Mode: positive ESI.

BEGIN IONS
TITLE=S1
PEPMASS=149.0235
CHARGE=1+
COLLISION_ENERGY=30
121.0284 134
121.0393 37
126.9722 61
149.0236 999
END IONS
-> The ion is C8H5O3+. Possibly formed in the source. Observed at 363 s.
Peaks:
- 121.0284: C7H5O2+ (CO lost)
- 149.0236: C8H5O3+ precursor

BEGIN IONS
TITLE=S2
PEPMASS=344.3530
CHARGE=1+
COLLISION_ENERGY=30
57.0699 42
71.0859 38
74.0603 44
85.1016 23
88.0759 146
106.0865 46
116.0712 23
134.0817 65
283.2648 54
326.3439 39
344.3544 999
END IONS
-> The ion is C21H46NO2+. Observed at 363 s.
Peaks:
- 57.0699: C4H9+
- 71.0859: C5H11+
- 85.1016: C6H13+
- 344.3544: C21H46NO2+ precursor

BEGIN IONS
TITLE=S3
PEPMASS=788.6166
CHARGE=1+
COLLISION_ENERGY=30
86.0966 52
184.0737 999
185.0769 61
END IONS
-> [M+H]+ of PC 36:1, C44H86NO8P. Observed at 364 s.
Peaks:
- 86.0966: C5H12N+
- 184.0737: C5H15NO4P+

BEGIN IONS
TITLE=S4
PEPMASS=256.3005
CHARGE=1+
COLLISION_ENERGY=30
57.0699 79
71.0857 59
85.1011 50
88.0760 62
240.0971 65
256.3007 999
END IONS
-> The ion is C17H38N+. Class: Organonitrogen compounds. Observed at 364 s.
Peaks:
- 57.0699: C4H9+ (C13H29N lost)
- 71.0857: C5H11+ (C12H27N lost)
- 85.1011: C6H13+ (C11H25N lost)
- 256.3007: C17H38N+ precursor

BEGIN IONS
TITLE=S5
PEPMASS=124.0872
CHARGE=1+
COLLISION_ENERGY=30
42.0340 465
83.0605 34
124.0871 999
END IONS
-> Likely formula C6H9N3 ([M+H]+, ion C6H10N3+). Observed at 364 s.
Peaks:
- 42.0340: C2H4N+ (C4H6N2 lost)
- 83.0605: C4H7N2+ (C2H3N lost)
- 124.0871: C6H10N3+ precursor
Structure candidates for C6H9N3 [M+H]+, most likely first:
- 2,4,6-trimethyl-1,3,5-triazine, Cc1nc(C)nc(C)n1 (0.43)
- 3,3'-Iminobispropanenitrile, N#CCCNCCC#N (0.10)
- 2,5-dimethylpyrimidin-4-amine, Cc1ncc(C)c(N)n1 (0.03)
- none of these (0.44)

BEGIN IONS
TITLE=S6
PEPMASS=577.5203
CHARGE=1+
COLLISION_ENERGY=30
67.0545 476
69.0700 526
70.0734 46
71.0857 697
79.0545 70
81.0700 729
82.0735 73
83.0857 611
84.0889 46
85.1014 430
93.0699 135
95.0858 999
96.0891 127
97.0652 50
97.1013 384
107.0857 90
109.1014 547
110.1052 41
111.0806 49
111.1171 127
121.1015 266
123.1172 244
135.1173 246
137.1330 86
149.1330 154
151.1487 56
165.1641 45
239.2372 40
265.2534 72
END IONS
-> The ion is C37H69O4+. Class: Glycerolipids. Observed at 365 s.
Peaks:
- 67.0545: C5H7+
- 69.0700: C5H9+
- 71.0857: C5H11+
- 79.0545: C6H7+
- 81.0700: C6H9+
- 83.0857: C6H11+
- 85.1014: C6H13+
- 93.0699: C7H9+
- 95.0858: C7H11+
- 97.0652: C6H9O+
- 97.1013: C7H13+
- 107.0857: C8H11+
- 109.1014: C8H13+
- 111.0806: C7H11O+
- 111.1171: C8H15+
- 121.1015: C9H13+
- 123.1172: C9H15+
- 135.1173: C10H15+
- 137.1330: C10H17+
- 149.1330: C11H17+
- 151.1487: C11H19+
- 165.1641: C12H21+
- 239.2372: C16H31O+
- 265.2534: C18H33O+

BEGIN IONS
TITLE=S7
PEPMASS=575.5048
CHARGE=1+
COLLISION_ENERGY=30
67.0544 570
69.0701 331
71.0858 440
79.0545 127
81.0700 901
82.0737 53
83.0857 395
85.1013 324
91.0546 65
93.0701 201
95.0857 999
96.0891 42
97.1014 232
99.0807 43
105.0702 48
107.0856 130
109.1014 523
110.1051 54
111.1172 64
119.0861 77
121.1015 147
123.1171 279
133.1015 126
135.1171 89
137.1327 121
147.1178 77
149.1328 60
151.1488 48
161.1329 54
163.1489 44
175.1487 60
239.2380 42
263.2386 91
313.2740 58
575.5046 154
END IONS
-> The ion is C37H67O4+. Observed at 365 s.
Peaks:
- 67.0544: C5H7+
- 69.0701: C5H9+
- 71.0858: C5H11+
- 79.0545: C6H7+
- 81.0700: C6H9+
- 83.0857: C6H11+
- 85.1013: C6H13+
- 91.0546: C7H7+
- 93.0701: C7H9+
- 95.0857: C7H11+
- 97.1014: C7H13+
- 99.0807: C6H11O+
- 105.0702: C8H9+
- 107.0856: C8H11+
- 109.1014: C8H13+
- 111.1172: C8H15+
- 119.0861: C9H11+
- 121.1015: C9H13+
- 123.1171: C9H15+
- 133.1015: C10H13+
- 135.1171: C10H15+
- 137.1327: C10H17+
- 147.1178: C11H15+
- 149.1328: C11H17+
- 151.1488: C11H19+
- 161.1329: C12H17+
- 163.1489: C12H19+
- 175.1487: C13H19+
- 239.2380: C16H31O+
- 313.2740: C19H37O3+
- 575.5046: C37H67O4+ precursor

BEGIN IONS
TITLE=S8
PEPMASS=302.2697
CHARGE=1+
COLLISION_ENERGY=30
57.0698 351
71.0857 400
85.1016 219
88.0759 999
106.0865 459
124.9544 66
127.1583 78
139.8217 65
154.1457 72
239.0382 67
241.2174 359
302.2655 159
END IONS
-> Likely formula C17H35NO3 ([M+H]+, ion C17H36NO3+). Class: Fatty Acyls. Observed at 365 s.
Peaks:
- 57.0698: C4H9+
- 71.0857: C5H11+
- 85.1016: C6H13+
- 88.0759: C4H10NO+
- 106.0865: C4H12NO2+ (C13H24O lost)
- 241.2174: C15H29O2+ (C2H7NO lost)
Structure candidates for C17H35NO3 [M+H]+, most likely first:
- N,N-bis(2-hydroxyethyl)tridecanamide, CCCCCCCCCCCCC(=O)N(CCO)CCO (0.16)
- none of these (0.84)

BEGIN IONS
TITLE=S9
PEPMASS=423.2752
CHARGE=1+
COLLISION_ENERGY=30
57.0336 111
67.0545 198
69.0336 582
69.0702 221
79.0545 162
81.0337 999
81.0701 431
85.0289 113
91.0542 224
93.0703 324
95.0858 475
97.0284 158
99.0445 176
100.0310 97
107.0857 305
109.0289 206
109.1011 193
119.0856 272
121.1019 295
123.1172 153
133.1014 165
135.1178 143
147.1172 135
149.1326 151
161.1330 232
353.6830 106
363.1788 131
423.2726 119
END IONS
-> The ion is C24H39O6+. Observed at 365 s.
Peaks:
- 57.0336: C3H5O+
- 67.0545: C5H7+
- 69.0336: C4H5O+
- 69.0702: C5H9+
- 79.0545: C6H7+
- 81.0337: C5H5O+
- 81.0701: C6H9+
- 85.0289: C4H5O2+
- 91.0542: C7H7+
- 93.0703: C7H9+
- 95.0858: C7H11+
- 97.0284: C5H5O2+
- 99.0445: C5H7O2+
- 107.0857: C8H11+
- 109.0289: C6H5O2+
- 109.1011: C8H13+
- 119.0856: C9H11+
- 121.1019: C9H13+
- 123.1172: C9H15+
- 133.1014: C10H13+
- 135.1178: C10H15+
- 147.1172: C11H15+
- 149.1326: C11H17+
- 161.1330: C12H17+
- 423.2726: C24H39O6+ precursor

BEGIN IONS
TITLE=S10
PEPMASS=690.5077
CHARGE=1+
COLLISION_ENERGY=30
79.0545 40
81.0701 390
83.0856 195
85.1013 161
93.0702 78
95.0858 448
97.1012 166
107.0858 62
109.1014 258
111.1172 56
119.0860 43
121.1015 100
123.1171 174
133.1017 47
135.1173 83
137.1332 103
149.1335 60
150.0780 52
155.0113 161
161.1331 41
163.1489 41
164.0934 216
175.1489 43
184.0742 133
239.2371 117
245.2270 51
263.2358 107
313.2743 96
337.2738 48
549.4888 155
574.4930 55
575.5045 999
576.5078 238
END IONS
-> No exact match. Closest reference: PE 34:2 ([M+H]+ 716.5225), shifted by -26.0157 (-C2H2). Formula C37H72NO8P, [M+H]+. The scaffold is a hypothesis. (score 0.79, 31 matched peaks). Observed at 365 s.
Peaks:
- 79.0545: C6H7+
- 81.0701: C6H9+
- 83.0856: C6H11+
- 85.1013: C6H13+
- 93.0702: C7H9+
- 95.0858: C7H11+
- 97.1012: C7H13+
- 107.0858: C8H11+
- 109.1014: C8H13+
- 111.1172: C8H15+
- 119.0860: C9H11+
- 121.1015: C9H13+
- 123.1171: C9H15+
- 133.1017: C10H13+
- 135.1173: C10H15+
- 137.1332: C10H17+
- 149.1335: C11H17+
- 155.0113: C3H8O5P+
- 161.1331: C12H17+
- 163.1489: C12H19+
- 175.1489: C13H19+
- 184.0742: C5H15NO4P+
- 239.2371: C16H31O+
- 245.2270: C18H29+
- 313.2743: C19H37O3+
- 337.2738: C21H37O3+
- 549.4888: C35H65O4+ (C2H8NO4P lost)

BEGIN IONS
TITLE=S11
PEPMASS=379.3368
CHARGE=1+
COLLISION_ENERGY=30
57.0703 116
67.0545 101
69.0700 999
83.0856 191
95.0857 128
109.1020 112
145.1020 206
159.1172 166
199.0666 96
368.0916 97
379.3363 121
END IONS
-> The ion is C28H43+. Observed at 365 s.
Peaks:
- 57.0703: C4H9+
- 67.0545: C5H7+
- 69.0700: C5H9+
- 83.0856: C6H11+
- 95.0857: C7H11+
- 109.1020: C8H13+
- 145.1020: C11H13+
- 159.1172: C12H15+
- 379.3363: C28H43+ precursor
Structure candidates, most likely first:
- Ergosterol, CC(C)C(C)C=CC(C)C1CCC2C3=CC=C4CC(O)CCC4(C)C3CCC21C as [M+H-H2O]+ (0.30)
- CC1=C(C=CC2=CCCC3(C)C2CCC3C(C)C=CC(C)C(C)C)CC(O)CC1 as [M+H-H2O]+ (0.04)
- 5alpha-ergosta-7,22-diene-3beta,5-diol, CC(C)C(C)C=CC(C)C1CCC2C3=CCC4(O)CC(O)CCC4(C)C3CCC21C as [M+H-2H2O]+ (0.04)
- CC(C)C(C)C=CC(C)C1CCC2C3C(O)C=C4CC(O)CCC4(C)C3CCC12C as [M+H-2H2O]+ (0.04)
- none of these (0.58)

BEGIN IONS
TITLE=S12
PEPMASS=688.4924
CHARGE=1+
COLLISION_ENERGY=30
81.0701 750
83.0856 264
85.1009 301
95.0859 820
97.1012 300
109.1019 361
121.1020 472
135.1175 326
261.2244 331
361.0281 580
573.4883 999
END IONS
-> The ion is C37H71NO8P+. Observed at 366 s.
Peaks:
- 81.0701: C6H9+
- 83.0856: C6H11+
- 85.1009: C6H13+
- 95.0859: C7H11+
- 97.1012: C7H13+
- 109.1019: C8H13+
- 121.1020: C9H13+
- 135.1175: C10H15+

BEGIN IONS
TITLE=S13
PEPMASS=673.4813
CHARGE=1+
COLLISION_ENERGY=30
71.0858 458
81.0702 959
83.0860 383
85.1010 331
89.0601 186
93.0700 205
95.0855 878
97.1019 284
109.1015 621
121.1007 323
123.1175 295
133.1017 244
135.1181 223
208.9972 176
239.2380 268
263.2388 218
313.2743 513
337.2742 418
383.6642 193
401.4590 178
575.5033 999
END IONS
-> Likely formula C37H69O8P ([M+H]+, ion C37H70O8P+). Observed at 366 s.
Peaks:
- 71.0858: C5H11+
- 81.0702: C6H9+
- 83.0860: C6H11+
- 85.1010: C6H13+
- 93.0700: C7H9+
- 95.0855: C7H11+
- 97.1019: C7H13+
- 109.1015: C8H13+
- 121.1007: C9H13+
- 123.1175: C9H15+
- 133.1017: C10H13+
- 135.1181: C10H15+
- 239.2380: C16H31O+
- 313.2743: C19H37O3+
- 337.2742: C21H37O3+
- 575.5033: C37H67O4+ (H3PO4 lost)

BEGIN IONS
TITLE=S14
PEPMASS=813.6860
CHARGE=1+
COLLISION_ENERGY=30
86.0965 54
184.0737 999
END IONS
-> Fragments are those of a sphingomyelin. Mass fits SM 42:2;O2, C47H93N2O6P, as [M+H]+. Observed at 366 s.
Peaks:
- 86.0965: C5H12N+
- 184.0737: C5H15NO4P+

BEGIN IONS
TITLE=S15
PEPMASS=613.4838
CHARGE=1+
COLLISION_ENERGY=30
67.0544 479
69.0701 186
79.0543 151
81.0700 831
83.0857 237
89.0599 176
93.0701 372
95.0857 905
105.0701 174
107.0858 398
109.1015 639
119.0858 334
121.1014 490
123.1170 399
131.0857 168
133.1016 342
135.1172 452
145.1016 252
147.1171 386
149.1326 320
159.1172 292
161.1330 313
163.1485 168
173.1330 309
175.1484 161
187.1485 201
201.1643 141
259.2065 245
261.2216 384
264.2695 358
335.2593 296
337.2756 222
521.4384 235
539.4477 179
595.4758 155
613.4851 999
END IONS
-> Likely formula C39H64O5 ([M+H]+, ion C39H65O5+). Class: Glycerolipids. Observed at 366 s.
Peaks:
- 67.0544: C5H7+
- 69.0701: C5H9+
- 79.0543: C6H7+
- 81.0700: C6H9+
- 83.0857: C6H11+
- 93.0701: C7H9+
- 95.0857: C7H11+
- 105.0701: C8H9+
- 107.0858: C8H11+
- 109.1015: C8H13+
- 119.0858: C9H11+
- 121.1014: C9H13+
- 123.1170: C9H15+
- 131.0857: C10H11+
- 133.1016: C10H13+
- 135.1172: C10H15+
- 145.1016: C11H13+
- 147.1171: C11H15+
- 149.1326: C11H17+
- 159.1172: C12H15+
- 161.1330: C12H17+
- 163.1485: C12H19+
- 173.1330: C13H17+
- 175.1484: C13H19+
- 187.1485: C14H19+
- 201.1643: C15H21+
- 259.2065: C18H27O+
- 261.2216: C18H29O+
- 335.2593: C21H35O3+
- 337.2756: C21H37O3+
- 521.4384: C36H57O2+ (C3H8O3 lost)
- 539.4477: C36H59O3+ (C3H6O2 lost)
- 613.4851: C39H65O5+ precursor

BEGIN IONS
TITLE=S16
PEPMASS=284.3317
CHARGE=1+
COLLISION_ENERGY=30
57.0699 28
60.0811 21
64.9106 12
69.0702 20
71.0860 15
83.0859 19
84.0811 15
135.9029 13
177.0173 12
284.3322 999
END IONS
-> The ion is C19H42N+. Observed at 366 s.
Peaks:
- 57.0699: C4H9+
- 60.0811: C3H10N+
- 69.0702: C5H9+
- 71.0860: C5H11+
- 83.0859: C6H11+
- 284.3322: C19H42N+ precursor

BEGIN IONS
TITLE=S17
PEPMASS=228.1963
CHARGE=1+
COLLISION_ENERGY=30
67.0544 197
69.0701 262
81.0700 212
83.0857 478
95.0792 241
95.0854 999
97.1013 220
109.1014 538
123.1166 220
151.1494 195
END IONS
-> The ion is C13H26NO2+. Observed at 366 s.
Peaks:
- 67.0544: C5H7+ (C8H19NO2 lost)
- 69.0701: C5H9+ (C8H17NO2 lost)
- 81.0700: C6H9+ (C7H17NO2 lost)
- 83.0857: C6H11+ (C7H15NO2 lost)
- 95.0854: C7H11+ (C6H15NO2 lost)
- 97.1013: C7H13+ (C6H13NO2 lost)
- 109.1014: C8H13+ (C5H13NO2 lost)
- 123.1166: C9H15+ (C4H11NO2 lost)
- 151.1494: C11H19+ (C2H7NO2 lost)

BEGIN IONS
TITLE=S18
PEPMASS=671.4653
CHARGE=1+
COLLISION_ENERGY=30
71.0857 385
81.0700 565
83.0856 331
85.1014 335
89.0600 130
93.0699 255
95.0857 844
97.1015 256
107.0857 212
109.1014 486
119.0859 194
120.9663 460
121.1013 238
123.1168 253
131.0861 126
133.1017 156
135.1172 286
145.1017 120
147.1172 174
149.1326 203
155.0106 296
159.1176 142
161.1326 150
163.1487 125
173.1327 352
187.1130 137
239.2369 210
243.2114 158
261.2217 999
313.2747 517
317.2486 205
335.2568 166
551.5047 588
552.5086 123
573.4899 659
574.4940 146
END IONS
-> Likely formula C37H67O8P ([M+H]+, ion C37H68O8P+). Observed at 367 s.
Peaks:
- 71.0857: C5H11+
- 81.0700: C6H9+
- 83.0856: C6H11+
- 85.1014: C6H13+
- 93.0699: C7H9+
- 95.0857: C7H11+
- 97.1015: C7H13+
- 107.0857: C8H11+
- 109.1014: C8H13+
- 119.0859: C9H11+
- 121.1013: C9H13+
- 123.1168: C9H15+
- 131.0861: C10H11+
- 133.1017: C10H13+
- 135.1172: C10H15+
- 145.1017: C11H13+
- 147.1172: C11H15+
- 149.1326: C11H17+
- 155.0106: C3H8O5P+
- 159.1176: C12H15+
- 161.1326: C12H17+
- 163.1487: C12H19+
- 173.1327: C13H17+
- 187.1130: C13H15O+
- 239.2369: C16H31O+
- 243.2114: C18H27+
- 261.2217: C18H29O+
- 313.2747: C19H37O3+
- 317.2486: C21H33O2+
- 551.5047: C35H67O4+ (C2HO4P lost)
- 573.4899: C37H65O4+ (H3PO4 lost)

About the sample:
Source: Thermus thermophilus
Mass spectrometer: Thermo Orbitrap Exploris 120
Material: sterilized milk culture
Method: positive ion mode
Strain: isolate AR1
Treatment: thermophilic isolate inoculated, 55 C for 48 hours
Group: thermophile
This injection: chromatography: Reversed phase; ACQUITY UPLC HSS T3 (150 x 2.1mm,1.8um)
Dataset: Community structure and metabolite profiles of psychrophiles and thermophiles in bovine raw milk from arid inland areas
